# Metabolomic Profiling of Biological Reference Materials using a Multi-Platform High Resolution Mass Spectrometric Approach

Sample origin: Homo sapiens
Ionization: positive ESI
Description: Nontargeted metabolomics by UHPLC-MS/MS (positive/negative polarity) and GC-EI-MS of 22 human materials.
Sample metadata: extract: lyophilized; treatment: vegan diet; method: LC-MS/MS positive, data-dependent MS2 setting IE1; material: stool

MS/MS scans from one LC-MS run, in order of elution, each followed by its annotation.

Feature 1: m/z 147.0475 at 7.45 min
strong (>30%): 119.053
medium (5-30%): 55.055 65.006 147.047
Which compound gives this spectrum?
Ion formula C6H11O2S+; adduct and structure open.
Peak assignments: 55.055: C4H7+; 65.006: CH5OS+; 119.053: C5H11OS+; 147.047: precursor

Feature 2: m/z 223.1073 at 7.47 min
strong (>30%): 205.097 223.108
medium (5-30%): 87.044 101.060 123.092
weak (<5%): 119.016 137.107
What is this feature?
Ion formula C11H15N2O3+; adduct and structure open.
Peak assignments: 87.044: C4H7O2+; 101.060: C5H9O2+; 123.092: C7H11N2+; 205.097: C11H13N2O2+; 223.108: precursor

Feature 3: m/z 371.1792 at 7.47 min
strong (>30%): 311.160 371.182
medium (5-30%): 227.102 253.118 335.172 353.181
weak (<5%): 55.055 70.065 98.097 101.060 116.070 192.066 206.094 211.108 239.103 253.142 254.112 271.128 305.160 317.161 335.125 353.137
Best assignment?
Not annotated.

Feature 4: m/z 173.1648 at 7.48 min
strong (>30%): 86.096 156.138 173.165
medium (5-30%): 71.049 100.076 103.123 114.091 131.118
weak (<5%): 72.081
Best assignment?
Likely formula C9H20N2O ([M+H]+, ion C9H21N2O+).
Structure candidates for C9H20N2O [M+H]+, most likely first: N-(5-aminopentyl)butanamide, CCCC(=O)NCCCCCN (in silico): 0.11; N-(5-aminopentyl)-2-methylpropanamide, CC(C)C(=O)NCCCCCN: 0.05; something else: 0.84
Peak assignments: 71.049: C4H7O+; 86.096: C5H12N+; 100.076: C5H10NO+; 103.123: C5H15N2+; 114.091: C6H12NO+; 131.118: C6H15N2O+; 156.138: C9H18NO+; 173.165: precursor

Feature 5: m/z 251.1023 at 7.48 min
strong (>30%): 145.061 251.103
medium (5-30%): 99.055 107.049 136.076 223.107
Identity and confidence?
Ion formula C12H15N2O4+; adduct and structure open.
Structure candidates for C12H14N2O4 [M+H]+, most likely first: Cyclo-(D-seryl-tyrosyl), O=C1NC(Cc2ccc(O)cc2)C(=O)NC1CO: 0.21; something else: 0.79
Peak assignments: 99.055: C4H7N2O+; 107.049: C7H7O+; 136.076: C8H10NO+; 145.061: C5H9N2O3+; 223.107: C11H15N2O3+; 251.103: precursor

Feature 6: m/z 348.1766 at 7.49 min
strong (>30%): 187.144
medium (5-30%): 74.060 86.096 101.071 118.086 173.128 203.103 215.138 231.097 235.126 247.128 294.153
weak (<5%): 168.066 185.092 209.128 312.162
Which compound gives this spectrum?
Likely formula C14H25N3O7 ([M+H]+, ion C14H26N3O7+).
Peak assignments: 74.060: C3H8NO+; 86.096: C5H12N+; 101.071: C4H9N2O+; 118.086: C5H12NO2+; 173.128: C8H17N2O2+; 185.092: C8H13N2O3+; 187.144: C9H19N2O2+; 203.103: C8H15N2O4+; 215.138: C10H19N2O3+; 231.097: C9H15N2O5+; 247.128: C10H19N2O5+

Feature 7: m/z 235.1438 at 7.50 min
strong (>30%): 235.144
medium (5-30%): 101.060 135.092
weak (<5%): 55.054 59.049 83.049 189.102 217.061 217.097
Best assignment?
Ion formula C13H19N2O2+; adduct and structure open.
Peak assignments: 55.054: C4H7+; 83.049: C5H7O+; 101.060: C5H9O2+; 135.092: C8H11N2+; 189.102: C11H13N2O+; 235.144: precursor

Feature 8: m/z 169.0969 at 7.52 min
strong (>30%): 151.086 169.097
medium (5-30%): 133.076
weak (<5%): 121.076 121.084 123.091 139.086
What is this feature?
Ion formula C8H13N2O2+; adduct and structure open.
Peak assignments: 121.076: C7H9N2+; 133.076: C8H9N2+; 139.086: C7H11N2O+; 151.086: C8H11N2O+; 169.097: precursor

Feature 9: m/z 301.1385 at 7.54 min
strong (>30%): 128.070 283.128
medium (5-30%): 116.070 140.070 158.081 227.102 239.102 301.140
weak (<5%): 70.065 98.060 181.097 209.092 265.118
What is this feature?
Likely formula C13H20N2O6 ([M+H]+, ion C13H21N2O6+).
Structure candidates for C13H20N2O6 [M+H]+, most likely first: O=C(O)C1CCCN1C(=O)C1CCC(=O)N1CC(O)CO (in silico): 0.12; something else: 0.88
Peak assignments: 98.060: C5H8NO+; 116.070: C5H10NO2+; 128.070: C6H10NO2+; 140.070: C7H10NO2+; 158.081: C7H12NO3+; 227.102: C10H15N2O4+; 239.102: C11H15N2O4+; 283.128: C13H19N2O5+; 301.140: precursor

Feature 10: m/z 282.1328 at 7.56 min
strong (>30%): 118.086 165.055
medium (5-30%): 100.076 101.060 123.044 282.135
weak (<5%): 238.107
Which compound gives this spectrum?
Tentative composition C14H20NO5+.
Structure candidates for C14H19NO5 [M+H]+, most likely first: CC(C)C(NC(=O)CCc1ccc(O)c(O)c1)C(=O)O (in silico): 0.11; something else: 0.89
Peak assignments: 100.076: C5H10NO+; 101.060: C5H9O2+; 118.086: C5H12NO2+; 123.044: C7H7O2+; 165.055: C9H9O3+; 282.135: precursor

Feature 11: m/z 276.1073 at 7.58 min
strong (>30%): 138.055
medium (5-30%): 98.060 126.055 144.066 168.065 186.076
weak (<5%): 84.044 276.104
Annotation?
Ion formula C11H18NO7+; adduct and structure open.
Peak assignments: 98.060: C5H8NO+; 126.055: C6H8NO2+; 138.055: C7H8NO2+; 144.066: C6H10NO3+; 168.065: C8H10NO3+; 186.076: C8H12NO4+

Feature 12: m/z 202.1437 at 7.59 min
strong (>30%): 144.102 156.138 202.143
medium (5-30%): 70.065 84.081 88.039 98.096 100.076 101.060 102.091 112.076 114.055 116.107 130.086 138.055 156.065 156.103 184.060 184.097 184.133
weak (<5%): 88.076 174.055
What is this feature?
Likely formula C10H19NO3 ([M+H]+, ion C10H20NO3+).
Structure candidates for C10H19NO3 [M+H]+, most likely first: CCC(C)C(NCCC(C)=O)C(=O)O (in silico): 0.05; CC(=O)CC(C)NC(C(=O)O)C(C)C: 0.05; CC(=O)CCNC(CC(C)C)C(=O)O (in silico): 0.04; something else: 0.86
Peak assignments: 70.065: C4H8N+; 84.081: C5H10N+; 88.039: C3H6NO2+; 98.096: C6H12N+; 100.076: C5H10NO+; 101.060: C5H9O2+; 102.091: C5H12NO+; 112.076: C6H10NO+; 114.055: C5H8NO2+; 116.107: C6H14NO+; 130.086: C6H12NO2+; 144.102: C7H14NO2+; 156.103: C8H14NO2+; 156.138: C9H18NO+; 184.133: C10H18NO2+; 202.143: precursor

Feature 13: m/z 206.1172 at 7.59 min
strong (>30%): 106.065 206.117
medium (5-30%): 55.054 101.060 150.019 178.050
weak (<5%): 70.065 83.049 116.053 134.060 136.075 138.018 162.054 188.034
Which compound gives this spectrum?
Ion formula C12H16NO2+; adduct and structure open.
Peak assignments: 55.054: C4H7+; 70.065: C4H8N+; 83.049: C5H7O+; 101.060: C5H9O2+; 106.065: C7H8N+; 206.117: precursor

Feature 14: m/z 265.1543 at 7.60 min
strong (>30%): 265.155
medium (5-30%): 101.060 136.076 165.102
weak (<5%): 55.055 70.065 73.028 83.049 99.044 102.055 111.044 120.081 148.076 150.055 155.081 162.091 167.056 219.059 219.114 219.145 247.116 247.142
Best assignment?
Ion formula C14H21N2O3+; adduct and structure open.
Peak assignments: 55.055: C4H7+; 70.065: C4H8N+; 73.028: C3H5O2+; 83.049: C5H7O+; 99.044: C5H7O2+; 101.060: C5H9O2+; 102.055: C4H8NO2+; 111.044: C6H7O2+; 120.081: C8H10N+; 136.076: C8H10NO+; 148.076: C9H10NO+; 150.055: C8H8NO2+; 155.081: C7H11N2O2+; 162.091: C10H12NO+; 165.102: C9H13N2O+; 265.155: precursor

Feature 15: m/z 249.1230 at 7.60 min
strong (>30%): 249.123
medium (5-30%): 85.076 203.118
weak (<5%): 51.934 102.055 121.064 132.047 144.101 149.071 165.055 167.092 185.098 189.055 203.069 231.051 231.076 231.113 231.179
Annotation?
Ion formula C13H17N2O3+; adduct and structure open.
Peak assignments: 85.076: C4H9N2+; 102.055: C4H8NO2+; 121.064: C8H9O+; 144.101: C7H14NO2+; 149.071: C8H9N2O+; 165.055: C9H9O3+; 189.055: C11H9O3+; 203.118: C12H15N2O+; 231.113: C13H15N2O2+; 249.123: precursor

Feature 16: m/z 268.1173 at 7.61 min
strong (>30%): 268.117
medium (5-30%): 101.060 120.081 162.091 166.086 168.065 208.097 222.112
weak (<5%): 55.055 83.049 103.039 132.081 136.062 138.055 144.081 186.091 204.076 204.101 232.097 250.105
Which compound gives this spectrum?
Likely formula C13H17NO5 ([M+H]+, ion C13H18NO5+).
Peak assignments: 55.055: C4H7+; 83.049: C5H7O+; 101.060: C5H9O2+; 103.039: C4H7O3+; 120.081: C8H10N+; 132.081: C9H10N+; 138.055: C7H8NO2+; 144.081: C10H10N+; 162.091: C10H12NO+; 166.086: C9H12NO2+; 168.065: C8H10NO3+; 186.091: C12H12NO+; 204.101: C12H14NO2+; 208.097: C11H14NO3+; 222.112: C12H16NO3+; 232.097: C13H14NO3+; 268.117: precursor

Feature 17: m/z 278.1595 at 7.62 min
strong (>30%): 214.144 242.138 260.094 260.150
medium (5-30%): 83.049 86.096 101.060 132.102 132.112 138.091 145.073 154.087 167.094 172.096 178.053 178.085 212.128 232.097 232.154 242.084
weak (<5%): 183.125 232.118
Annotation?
Likely formula C12H23NO6 ([M+H]+, ion C12H24NO6+).
Peak assignments: 83.049: C5H7O+; 86.096: C5H12N+; 101.060: C5H9O2+; 132.102: C6H14NO2+; 138.091: C8H12NO+; 172.096: C8H14NO3+; 178.085: C10H12NO2+; 212.128: C11H18NO3+; 214.144: C11H20NO3+; 232.118: C10H18NO5+; 232.154: C11H22NO4+; 242.138: C12H20NO4+; 260.150: C12H22NO5+

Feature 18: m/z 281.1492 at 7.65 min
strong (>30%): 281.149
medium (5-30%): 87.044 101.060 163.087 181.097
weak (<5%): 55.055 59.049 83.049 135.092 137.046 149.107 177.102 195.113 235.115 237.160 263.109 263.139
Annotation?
Tentative composition C14H21N2O4+.
Peak assignments: 55.055: C4H7+; 59.049: C3H7O+; 83.049: C5H7O+; 87.044: C4H7O2+; 101.060: C5H9O2+; 135.092: C8H11N2+; 149.107: C9H13N2+; 163.087: C9H11N2O+; 177.102: C10H13N2O+; 181.097: C9H13N2O2+; 195.113: C10H15N2O2+; 237.160: C13H21N2O2+; 263.139: C14H19N2O3+; 281.149: precursor

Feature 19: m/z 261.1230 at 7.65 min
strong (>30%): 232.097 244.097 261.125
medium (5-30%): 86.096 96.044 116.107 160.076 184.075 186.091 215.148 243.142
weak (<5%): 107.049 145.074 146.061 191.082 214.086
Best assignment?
Likely formula C14H16N2O3 ([M+H]+, ion C14H17N2O3+).
Structure candidates for C14H16N2O3 [M+H]+, most likely first: O=C(O)CCC1NCCc2c1[nH]c1ccc(O)cc21 (in silico): 0.15; COC(=O)C1(C)NCCc2c1[nH]c1ccc(O)cc21: 0.05; something else: 0.80
Peak assignments: 86.096: C5H12N+; 96.044: C5H6NO+; 160.076: C10H10NO+; 184.075: C12H10NO+; 186.091: C12H12NO+; 232.097: C13H14NO3+; 244.097: C14H14NO3+; 261.125: precursor

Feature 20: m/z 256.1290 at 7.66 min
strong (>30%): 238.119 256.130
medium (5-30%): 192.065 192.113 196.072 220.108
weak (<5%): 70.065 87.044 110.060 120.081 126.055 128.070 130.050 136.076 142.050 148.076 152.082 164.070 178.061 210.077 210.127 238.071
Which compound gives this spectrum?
Likely formula C11H17N3O4 ([M+H]+, ion C11H18N3O4+).
Peak assignments: 87.044: C4H7O2+; 110.060: C6H8NO+; 120.081: C8H10N+; 126.055: C6H8NO2+; 128.070: C6H10NO2+; 130.050: C5H8NO3+; 136.076: C8H10NO+; 142.050: C6H8NO3+; 152.082: C7H10N3O+; 164.070: C9H10NO2+; 178.061: C8H8N3O2+; 192.065: C10H10NO3+; 192.113: C10H14N3O+; 196.072: C8H10N3O3+; 220.108: C11H14N3O2+; 238.119: C11H16N3O3+; 256.130: precursor
